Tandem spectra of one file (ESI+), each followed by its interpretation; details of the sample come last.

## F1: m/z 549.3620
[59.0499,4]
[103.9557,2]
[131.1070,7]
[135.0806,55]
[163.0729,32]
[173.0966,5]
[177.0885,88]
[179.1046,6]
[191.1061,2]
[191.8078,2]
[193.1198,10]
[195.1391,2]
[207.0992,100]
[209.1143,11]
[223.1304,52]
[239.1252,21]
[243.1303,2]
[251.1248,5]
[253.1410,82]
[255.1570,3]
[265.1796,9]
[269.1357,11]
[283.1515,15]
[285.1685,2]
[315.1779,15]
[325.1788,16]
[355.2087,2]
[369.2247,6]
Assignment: No confident match or formula. Retention time: 7.4 min.

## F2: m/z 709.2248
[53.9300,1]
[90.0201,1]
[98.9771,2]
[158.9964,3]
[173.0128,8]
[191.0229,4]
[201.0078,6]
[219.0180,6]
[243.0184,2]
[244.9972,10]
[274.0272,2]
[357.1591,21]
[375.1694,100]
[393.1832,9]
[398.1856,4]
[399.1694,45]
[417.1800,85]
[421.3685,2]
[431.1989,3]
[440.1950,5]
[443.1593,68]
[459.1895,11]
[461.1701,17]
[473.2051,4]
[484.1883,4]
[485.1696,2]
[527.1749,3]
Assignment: No annotation. Retention time: 6.5 min.

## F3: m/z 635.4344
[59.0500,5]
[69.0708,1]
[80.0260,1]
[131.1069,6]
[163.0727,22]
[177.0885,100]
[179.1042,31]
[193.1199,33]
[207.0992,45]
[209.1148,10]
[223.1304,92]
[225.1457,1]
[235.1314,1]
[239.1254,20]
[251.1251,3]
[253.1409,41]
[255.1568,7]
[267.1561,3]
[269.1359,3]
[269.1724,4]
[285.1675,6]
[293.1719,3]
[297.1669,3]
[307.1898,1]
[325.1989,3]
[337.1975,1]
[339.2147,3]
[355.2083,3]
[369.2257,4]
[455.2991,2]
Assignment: Not annotated. Retention time: 7.5 min.

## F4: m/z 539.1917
[137.0962,2]
[163.0755,3]
[165.0912,12] (C10H13O2+)
[327.0837,1]
[328.0940,2]
[341.0657,15] (C18H13O7+)
[342.0745,1]
[343.0793,5]
[356.0893,25] (C19H16O7+•)
[359.0754,10] (C18H15O8+)
[360.0836,3]
[373.0910,5] (C19H17O8+)
[374.0998,36] (C19H18O8+•)
[375.1077,100] (C19H19O8+)
[539.1992,1]
Assignment: Formula C29H30O10 ([M+H]+), rings plus double bonds: 15. No structure assigned. Retention time: 7.8 min.

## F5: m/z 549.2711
[55.0552,3]
[69.0343,5] (C4H5O+)
[81.0345,3]
[83.0862,10] (C6H11+)
[85.0291,15] (C4H5O2+)
[87.0084,3]
[97.0289,4]
[99.0446,2]
[105.0187,6] (C3H5O4+)
[109.0288,9] (C6H5O2+)
[127.0392,19] (C6H7O3+)
[143.0857,2]
[145.0499,9] (C6H9O4+)
[159.0290,5] (C6H7O5+)
[171.0802,2]
[173.0965,2]
[185.1327,3]
[187.1121,36] (C13H15O+)
[189.1276,2]
[197.1330,2]
[199.1120,15] (C14H15O+)
[201.1274,5] (C14H17O+)
[213.0390,2]
[213.1277,25] (C15H17O+)
[215.1438,4] (C15H19O+)
[223.1486,4] (C17H19+)
[227.1437,5] (C16H19O+)
[231.0504,4] (C9H11O7+)
[241.1588,35] (C17H21O+)
[241.1958,4]
[265.1957,10] (C20H25+)
[283.2059,100] (C20H27O+)
[301.2165,88] (C20H29O2+)
[334.0825,5]
[334.1245,3]
[451.2321,2]
Assignment: Likely formula C29H40O10 ([M+H]+, ion C29H41O10+). Class: Prenol lipids. Estimated probability 0.94. Retention time: 6.9 min.

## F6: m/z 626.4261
[53.0030,2]
[53.0395,2]
[55.0551,3]
[57.0707,2]
[67.0551,6] (C5H7+)
[69.0341,2]
[69.0706,3]
[79.0549,4] (C6H7+)
[81.0342,4]
[81.0706,20] (C6H9+)
[83.0863,2]
[91.0549,9] (C7H7+)
[93.0705,100] (C7H9+)
[95.0497,3]
[95.0862,27] (C7H11+)
[97.0654,3]
[105.0704,5] (C8H9+)
[107.0861,30] (C8H11+)
[109.0654,2]
[109.1016,12] (C8H13+)
[119.0858,2]
[121.1014,5] (C9H13+)
[123.1175,3]
[133.0649,4]
[133.1012,5] (C10H13+)
[135.0809,5] (C9H11O+)
[135.1171,85] (C10H15+)
[137.1328,8] (C10H17+)
[145.1018,2]
[149.0967,2]
[151.1114,3]
[159.1166,2]
[173.1328,2]
[261.2204,2]
[369.2404,2]
[387.2519,2]
Assignment: Ion formula probably C34H60NO9+. Estimated probability 0.59. Retention time: 7.7 min.

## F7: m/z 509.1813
[133.0649,1]
[135.0439,2]
[137.0961,2]
[149.0961,2]
[165.0912,14] (C10H13O2+)
[213.0387,1]
[297.0751,2]
[299.1652,1]
[311.0553,11] (C17H11O6+)
[312.0623,1]
[313.0685,5]
[326.0788,22] (C18H14O6+•)
[329.0650,8] (C17H13O7+)
[330.0735,3]
[343.0805,5] (C18H15O7+)
[344.0892,34] (C18H16O7+•)
[345.0971,100] (C18H17O7+)
[509.1798,2] (C28H29O9+ (precursor))
Assignment: Ion C28H29O9+; neutral C28H28O9, RDBE 15; structure open. Retention time: 8.0 min.

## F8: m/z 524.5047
[57.0708,2]
[60.0453,100] (C2H6NO+)
[67.0549,3]
[69.0706,2]
[71.0864,2]
[72.0452,2]
[74.0608,2]
[81.0706,7] (C6H9+)
[83.0862,3]
[90.0555,4]
[93.0706,2]
[95.0862,8] (C7H11+)
[97.1018,2]
[106.0654,2]
[107.0862,3]
[109.1019,4]
[111.1171,1]
[119.0857,1]
[121.1013,2]
[123.1171,2]
[133.1016,3]
[165.0903,1]
[184.0737,45]
[193.1218,2]
[245.2271,3]
[250.2530,3]
[251.2366,2]
[262.2531,4]
[263.2354,2]
[268.2636,4] (C17H34NO+)
[270.2795,59] (C17H36NO+)
[280.2639,55] (C18H34NO+)
[298.2743,76] (C18H36NO2+)
[383.1147,2]
[506.4926,5] (C33H64NO2+ (loss of H2O))
[524.5045,86] (C33H66NO3+ (precursor))
Assignment: Formula only (level 4): C33H65NO3, [M+H]+. Retention time: 7.8 min.

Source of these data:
Source: Mentha x piperita
MS platform: Orbitrap Fusion
Sample: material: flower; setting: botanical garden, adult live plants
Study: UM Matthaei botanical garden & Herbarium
